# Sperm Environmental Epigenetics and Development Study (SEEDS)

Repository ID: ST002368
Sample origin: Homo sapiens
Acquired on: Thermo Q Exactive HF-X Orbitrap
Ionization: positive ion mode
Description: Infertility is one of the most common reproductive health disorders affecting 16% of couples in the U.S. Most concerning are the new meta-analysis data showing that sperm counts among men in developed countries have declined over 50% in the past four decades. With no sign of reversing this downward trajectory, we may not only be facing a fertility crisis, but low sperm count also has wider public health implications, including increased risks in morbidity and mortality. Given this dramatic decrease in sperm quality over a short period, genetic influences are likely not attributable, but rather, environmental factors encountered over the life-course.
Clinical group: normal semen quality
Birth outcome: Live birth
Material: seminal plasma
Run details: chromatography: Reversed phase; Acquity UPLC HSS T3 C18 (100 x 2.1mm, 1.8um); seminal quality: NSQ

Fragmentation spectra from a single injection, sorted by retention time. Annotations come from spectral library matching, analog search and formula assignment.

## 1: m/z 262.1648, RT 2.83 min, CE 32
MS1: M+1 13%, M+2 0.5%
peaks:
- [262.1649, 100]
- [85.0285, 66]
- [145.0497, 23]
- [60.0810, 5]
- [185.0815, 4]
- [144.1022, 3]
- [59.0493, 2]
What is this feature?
CAR 5:0;O, C12H23NO5, [M+H]+; acylcarnitine by its class-specific fragments. Only the carbons, unsaturation and extra oxygens of the chain are known.
Fragment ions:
m/z 262.1649 C12H24NO5+ (precursor)
m/z 185.0815 C9H13O4+
m/z 145.0497 C6H9O4+
m/z 144.1022 C7H14NO2+
m/z 85.0285 C4H5O2+
m/z 60.0810 C3H10N+

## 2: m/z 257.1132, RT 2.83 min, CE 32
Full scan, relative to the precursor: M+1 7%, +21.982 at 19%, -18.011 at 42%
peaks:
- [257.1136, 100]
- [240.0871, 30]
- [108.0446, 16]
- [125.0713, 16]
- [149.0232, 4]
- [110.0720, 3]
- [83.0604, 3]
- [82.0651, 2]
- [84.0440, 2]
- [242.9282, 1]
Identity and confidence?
The ion is C11H17N2O5+. (p = 1.00).
Fragment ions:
m/z 257.1136 C11H17N2O5+ (precursor)
m/z 240.0871 C11H14NO5+
m/z 149.0232 C8H5O3+
m/z 125.0713 C6H9N2O+
m/z 108.0446 C6H6NO+
m/z 84.0440 C4H6NO+
m/z 83.0604 C4H7N2+
m/z 82.0651 C5H8N+

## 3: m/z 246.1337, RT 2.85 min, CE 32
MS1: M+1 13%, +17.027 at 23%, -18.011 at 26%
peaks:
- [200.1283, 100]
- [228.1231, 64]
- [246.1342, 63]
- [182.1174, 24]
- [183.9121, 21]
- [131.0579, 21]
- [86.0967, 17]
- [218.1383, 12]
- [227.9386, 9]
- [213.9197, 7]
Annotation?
The ion is C11H20NO5+. (p = 1.00).
Fragment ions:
m/z 246.1342 C11H20NO5+ (precursor)
m/z 228.1231 C11H18NO4+
m/z 218.1383 C10H20NO4+
m/z 200.1283 C10H18NO3+
m/z 182.1174 C10H16NO2+
m/z 86.0967 C5H12N+

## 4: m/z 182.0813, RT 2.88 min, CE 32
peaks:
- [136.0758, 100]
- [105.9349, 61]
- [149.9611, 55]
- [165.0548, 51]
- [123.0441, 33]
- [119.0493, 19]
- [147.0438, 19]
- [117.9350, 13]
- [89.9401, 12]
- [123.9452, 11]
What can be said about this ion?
[M+H]+ of C9H11NO3: Tyrosine, NC(Cc1ccc(O)cc1)C(=O)O. Likely class: Carboxylic acids and derivatives. (p = 0.99).
Fragment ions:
m/z 165.0548 C9H9O3+
m/z 147.0438 C9H7O2+
m/z 136.0758 C8H10NO+ tyrosine immonium
m/z 123.0441 C7H7O2+
m/z 119.0493 C8H7O+
Possible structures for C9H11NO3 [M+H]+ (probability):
Tyrosine, NC(Cc1ccc(O)cc1)C(=O)O (0.99)
none of these (0.01)

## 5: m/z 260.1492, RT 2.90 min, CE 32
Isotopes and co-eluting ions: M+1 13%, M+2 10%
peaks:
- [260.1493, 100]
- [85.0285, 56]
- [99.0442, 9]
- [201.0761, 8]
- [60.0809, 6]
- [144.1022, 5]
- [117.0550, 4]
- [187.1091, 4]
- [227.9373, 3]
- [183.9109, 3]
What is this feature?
acylcarnitine; CAR 5:1;O; C12H21NO5; [M+H]+.
Fragment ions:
m/z 260.1493 C12H22NO5+ (precursor)
m/z 201.0761 C9H13O5+
m/z 144.1022 C7H14NO2+
m/z 117.0550 C5H9O3+
m/z 99.0442 C5H7O2+
m/z 85.0285 C4H5O2+
m/z 60.0809 C3H10N+

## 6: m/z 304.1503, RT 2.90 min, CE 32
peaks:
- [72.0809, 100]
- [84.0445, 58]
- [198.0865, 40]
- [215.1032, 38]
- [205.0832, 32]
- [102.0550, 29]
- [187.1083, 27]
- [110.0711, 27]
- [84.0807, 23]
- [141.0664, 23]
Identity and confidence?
C12H22N3O6+; most likely C12H21N3O6 as [M+H]+. No structure assigned. (p = 0.98).
Fragment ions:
m/z 215.1032 C9H15N2O4+
m/z 198.0865 C8H12N3O3+
m/z 187.1083 C8H15N2O3+
m/z 141.0664 C6H9N2O2+
m/z 110.0711 C5H8N3+
m/z 102.0550 C4H8NO2+
m/z 84.0807 C5H10N+
m/z 84.0445 C4H6NO+
m/z 72.0809 C4H10N+

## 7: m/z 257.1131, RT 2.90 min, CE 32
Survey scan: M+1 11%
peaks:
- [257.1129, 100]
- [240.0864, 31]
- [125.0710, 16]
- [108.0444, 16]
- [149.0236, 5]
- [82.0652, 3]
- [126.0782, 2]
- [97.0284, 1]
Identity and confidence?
The ion is C11H17N2O5+. (p = 1.00).
Fragment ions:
m/z 257.1129 C11H17N2O5+ (precursor)
m/z 240.0864 C11H14NO5+
m/z 149.0236 C8H5O3+
m/z 125.0710 C6H9N2O+
m/z 108.0444 C6H6NO+
m/z 82.0652 C5H8N+

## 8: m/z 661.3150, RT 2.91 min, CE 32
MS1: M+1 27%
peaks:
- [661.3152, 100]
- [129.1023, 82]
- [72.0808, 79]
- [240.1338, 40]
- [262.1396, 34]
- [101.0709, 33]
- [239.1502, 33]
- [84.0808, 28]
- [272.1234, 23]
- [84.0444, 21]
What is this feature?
C26H45N8O12+; most likely C26H44N8O12 as [M+H]+. No structure assigned. (p = 0.98).
Fragment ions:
m/z 661.3152 C26H45N8O12+ (precursor)
m/z 272.1234 C11H18N3O5+
m/z 262.1396 C10H20N3O5+
m/z 240.1338 C11H18N3O3+
m/z 239.1502 C11H19N4O2+
m/z 129.1023 C6H13N2O+
m/z 101.0709 C4H9N2O+
m/z 84.0808 C5H10N+
m/z 84.0444 C4H6NO+
m/z 72.0808 C4H10N+
Possible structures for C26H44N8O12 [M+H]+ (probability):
CC(C)C(NC(=O)CNC(=O)C(N)CC(=O)O)C(=O)NC(CCC(N)=O)C(=O)NC(CCCCN)C(=O)NC(CC(=O)O)C(=O)O (in silico) (0.11)
none of these (0.89)

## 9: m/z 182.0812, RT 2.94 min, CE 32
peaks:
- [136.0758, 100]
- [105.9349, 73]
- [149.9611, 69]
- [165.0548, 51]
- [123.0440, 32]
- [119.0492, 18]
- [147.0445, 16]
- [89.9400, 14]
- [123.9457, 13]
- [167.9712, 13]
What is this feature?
[M+H]+ of C9H11NO3: Tyrosine, NC(Cc1ccc(O)cc1)C(=O)O. (p = 0.98).
Fragment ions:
m/z 165.0548 C9H9O3+
m/z 147.0445 C9H7O2+
m/z 136.0758 C8H10NO+ tyrosine immonium
m/z 123.0440 C7H7O2+
m/z 119.0492 C8H7O+
Possible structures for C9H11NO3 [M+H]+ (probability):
Tyrosine, NC(Cc1ccc(O)cc1)C(=O)O (0.98)
none of these (0.02)

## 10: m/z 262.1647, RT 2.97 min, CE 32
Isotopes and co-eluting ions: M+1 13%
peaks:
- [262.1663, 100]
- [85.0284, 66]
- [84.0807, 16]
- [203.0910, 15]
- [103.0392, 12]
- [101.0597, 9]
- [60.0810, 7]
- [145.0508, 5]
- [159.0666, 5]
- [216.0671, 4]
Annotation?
CAR 5:0;O, C12H23NO5, [M+H]+; acylcarnitine by its class-specific fragments.
Fragment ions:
m/z 262.1663 C12H24NO5+ (precursor)
m/z 203.0910 C9H15O5+
m/z 103.0392 C4H7O3+
m/z 101.0597 C5H9O2+
m/z 85.0284 C4H5O2+
m/z 84.0807 C5H10N+
m/z 60.0810 C3H10N+

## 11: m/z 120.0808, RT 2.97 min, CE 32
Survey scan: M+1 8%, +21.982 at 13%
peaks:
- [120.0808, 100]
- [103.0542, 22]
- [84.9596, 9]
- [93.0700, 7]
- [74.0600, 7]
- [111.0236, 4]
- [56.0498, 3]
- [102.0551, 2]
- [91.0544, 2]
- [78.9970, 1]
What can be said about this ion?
The ion is C8H10N+. (p = 1.00).
Fragment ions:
m/z 120.0808 C8H10N+ (precursor)
m/z 103.0542 C8H7+
m/z 93.0700 C7H9+
m/z 91.0544 C7H7+
m/z 56.0498 C3H6N+

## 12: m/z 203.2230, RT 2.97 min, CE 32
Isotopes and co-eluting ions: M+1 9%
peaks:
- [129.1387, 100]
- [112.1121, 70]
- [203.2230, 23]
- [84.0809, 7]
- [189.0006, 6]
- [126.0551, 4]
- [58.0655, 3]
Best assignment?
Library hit: Spermine; C10H26N4; [M+H]+; NCCCNCCCCNCCCN.
Fragment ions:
m/z 203.2230 C10H27N4+ (precursor)
m/z 129.1387 C7H17N2+ (*CCCCNCCCN)
m/z 84.0809 C5H10N+
m/z 58.0655 C3H8N+

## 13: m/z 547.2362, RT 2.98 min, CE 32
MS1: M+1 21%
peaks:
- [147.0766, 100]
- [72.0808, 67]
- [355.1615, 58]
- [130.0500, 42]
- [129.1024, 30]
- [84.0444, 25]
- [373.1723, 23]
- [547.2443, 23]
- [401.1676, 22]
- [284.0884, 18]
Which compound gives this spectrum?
C21H35N6O11+; most likely C21H34N6O11 as [M+H]+. No structure assigned. (p = 0.95).
Fragment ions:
m/z 401.1676 C16H25N4O8+
m/z 373.1723 C15H25N4O7+
m/z 355.1615 C15H23N4O6+
m/z 284.0884 C11H14N3O6+
m/z 147.0766 C5H11N2O3+
m/z 130.0500 C5H8NO3+
m/z 129.1024 C6H13N2O+
m/z 84.0444 C4H6NO+
m/z 72.0808 C4H10N+
Possible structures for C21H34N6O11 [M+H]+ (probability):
CC(C)C(NC(=O)CNC(=O)C(CC(=O)O)NC(=O)C(N)CCC(=O)O)C(=O)NC(CCC(N)=O)C(=O)O (in silico) (0.13)
none of these (0.87)

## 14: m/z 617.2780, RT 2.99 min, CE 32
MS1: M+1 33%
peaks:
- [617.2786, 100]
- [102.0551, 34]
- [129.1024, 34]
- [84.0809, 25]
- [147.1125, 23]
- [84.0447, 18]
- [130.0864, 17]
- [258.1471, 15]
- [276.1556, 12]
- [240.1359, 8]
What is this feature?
C25H41N6O12+; most likely C25H40N6O12 as [M+H]+. No structure assigned. (p = 0.91).
Fragment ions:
m/z 617.2786 C25H41N6O12+ (precursor)
m/z 276.1556 C11H22N3O5+
m/z 240.1359 C13H20O4+•
m/z 147.1125 C6H15N2O2+
m/z 130.0864 C6H12NO2+
m/z 129.1024 C6H13N2O+
m/z 102.0551 C4H8NO2+
m/z 84.0809 C5H10N+
m/z 84.0447 C4H6NO+
Possible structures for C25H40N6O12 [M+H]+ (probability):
CC(O)C(NC(=O)C1CCC(=O)N1)C(=O)NC(CCC(=O)O)C(=O)NC(CCC(=O)O)C(=O)NC(CCCCN)C(=O)O (in silico) (0.21)
none of these (0.79)

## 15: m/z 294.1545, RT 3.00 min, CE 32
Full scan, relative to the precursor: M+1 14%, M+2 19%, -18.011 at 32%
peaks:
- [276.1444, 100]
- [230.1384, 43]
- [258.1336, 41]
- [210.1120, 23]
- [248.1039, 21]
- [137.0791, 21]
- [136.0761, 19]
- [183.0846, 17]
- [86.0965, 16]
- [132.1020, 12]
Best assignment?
C12H24NO7+; most likely C12H23NO7 as [M+H]+. No structure assigned. (p = 0.99).
Fragment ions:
m/z 276.1444 C12H22NO6+
m/z 258.1336 C12H20NO5+
m/z 230.1384 C11H20NO4+
m/z 210.1120 C11H16NO3+
m/z 136.0761 C8H10NO+
m/z 132.1020 C6H14NO2+
m/z 86.0965 C5H12N+
Possible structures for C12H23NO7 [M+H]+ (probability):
CC(C)CC(NC(C=O)C(O)C(O)C(O)CO)C(=O)O (0.11)
CCC(C)C(NC(C=O)C(O)C(O)C(O)CO)C(=O)O (in silico) (0.05)
CC(C)CC(NCC(=O)C(O)C(O)C(O)CO)C(=O)O (0.05)
CC(C)CC(N)C(=O)OCC(=O)C(O)C(O)C(O)CO (0.04)
CC(C)CC(N)C(=O)OC(C=O)C(O)C(O)C(O)CO (0.04)
none of these (0.71)

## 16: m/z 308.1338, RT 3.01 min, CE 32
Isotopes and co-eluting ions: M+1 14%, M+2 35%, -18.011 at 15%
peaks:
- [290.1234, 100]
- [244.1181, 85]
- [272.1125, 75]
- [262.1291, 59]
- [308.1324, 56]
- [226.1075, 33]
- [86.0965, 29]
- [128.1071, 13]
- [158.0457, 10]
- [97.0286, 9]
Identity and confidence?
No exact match. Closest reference: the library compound, CC(C)CC(NC(C=O)C(O)C(O)C(O)CO)C(=O)O ([M+H]+ 294.1547), shifted by +13.9793 (+O -H2). Ion C12H22NO8+, neutral C12H21NO8. Treat the relationship as a lead only.
Fragment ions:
m/z 308.1324 C12H22NO8+ (precursor)
m/z 290.1234 C12H20NO7+
m/z 272.1125 C12H18NO6+
m/z 262.1291 C11H20NO6+
m/z 244.1181 C11H18NO5+
m/z 226.1075 C11H16NO4+
m/z 158.0457 C6H8NO4+
m/z 128.1071 C7H14NO+
m/z 97.0286 C5H5O2+
m/z 86.0965 C5H12N+

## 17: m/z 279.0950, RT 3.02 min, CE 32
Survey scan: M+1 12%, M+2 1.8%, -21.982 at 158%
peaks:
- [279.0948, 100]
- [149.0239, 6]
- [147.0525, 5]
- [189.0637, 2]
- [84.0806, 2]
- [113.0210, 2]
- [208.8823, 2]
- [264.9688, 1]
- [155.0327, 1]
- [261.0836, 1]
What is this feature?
C11H16N2NaO5+; most likely C11H16N2O5 as [M+Na]+. No structure assigned. (p = 0.94).
Fragment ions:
m/z 279.0948 C11H16N2NaO5+ (precursor)
m/z 189.0637 C8H10N2NaO2+
m/z 149.0239 C8H5O3+
m/z 147.0525 C6H8N2NaO+
m/z 113.0210 C3H6NaO3+
m/z 84.0806 C5H10N+
Possible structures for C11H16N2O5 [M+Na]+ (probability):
1-(beta-Ribofuranosyl)-1,4-dihydronicotinamide, NC(=O)C1=CN(C2OC(CO)C(O)C2O)C=CC1 (0.34)
O=C(NC1OC(CO)C(O)C1O)C1C=NC=CC1 (0.16)
NC(=O)C1(C2OC(CO)C(O)C2O)C=CC=CN1 (0.12)
none of these (0.38)

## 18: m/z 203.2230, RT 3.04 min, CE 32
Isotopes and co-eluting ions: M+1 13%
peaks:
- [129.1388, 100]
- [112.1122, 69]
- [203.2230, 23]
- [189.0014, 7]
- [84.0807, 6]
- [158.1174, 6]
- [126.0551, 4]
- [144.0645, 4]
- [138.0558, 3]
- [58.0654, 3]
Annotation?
Neutral formula C10H26N4 ([M+H]+); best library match Spermine, SMILES NCCCNCCCCNCCCN.
Fragment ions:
m/z 203.2230 C10H27N4+ (precursor)
m/z 129.1388 C7H17N2+ (*CCCCNCCCN)
m/z 84.0807 C5H10N+
m/z 58.0654 C3H8N+

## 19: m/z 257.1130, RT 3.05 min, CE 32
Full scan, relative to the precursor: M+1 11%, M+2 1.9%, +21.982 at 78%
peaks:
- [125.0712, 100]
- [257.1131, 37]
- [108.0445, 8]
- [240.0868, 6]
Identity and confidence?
The ion is C11H17N2O5+. (p = 1.00).
Fragment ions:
m/z 257.1131 C11H17N2O5+ (precursor)
m/z 240.0868 C11H14NO5+
m/z 125.0712 C6H9N2O+
m/z 108.0445 C6H6NO+

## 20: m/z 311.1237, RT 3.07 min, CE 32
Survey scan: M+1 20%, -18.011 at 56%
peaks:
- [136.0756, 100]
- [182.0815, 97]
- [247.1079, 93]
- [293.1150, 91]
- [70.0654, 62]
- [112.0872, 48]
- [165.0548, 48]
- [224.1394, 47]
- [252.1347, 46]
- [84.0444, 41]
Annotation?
Formula C14H18N2O6, ion [M+H]+. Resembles alpha-Glutamyl-Tyrosine (NC(CCC(=O)O)C(O)=NC(Cc1ccc(O)cc1)C(=O)O) but not peak for peak; possibly an isomer.
Fragment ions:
m/z 247.1079 C13H15N2O3+
m/z 182.0815 C9H12NO3+
m/z 165.0548 C9H9O3+
m/z 136.0756 C8H10NO+
m/z 84.0444 C4H6NO+
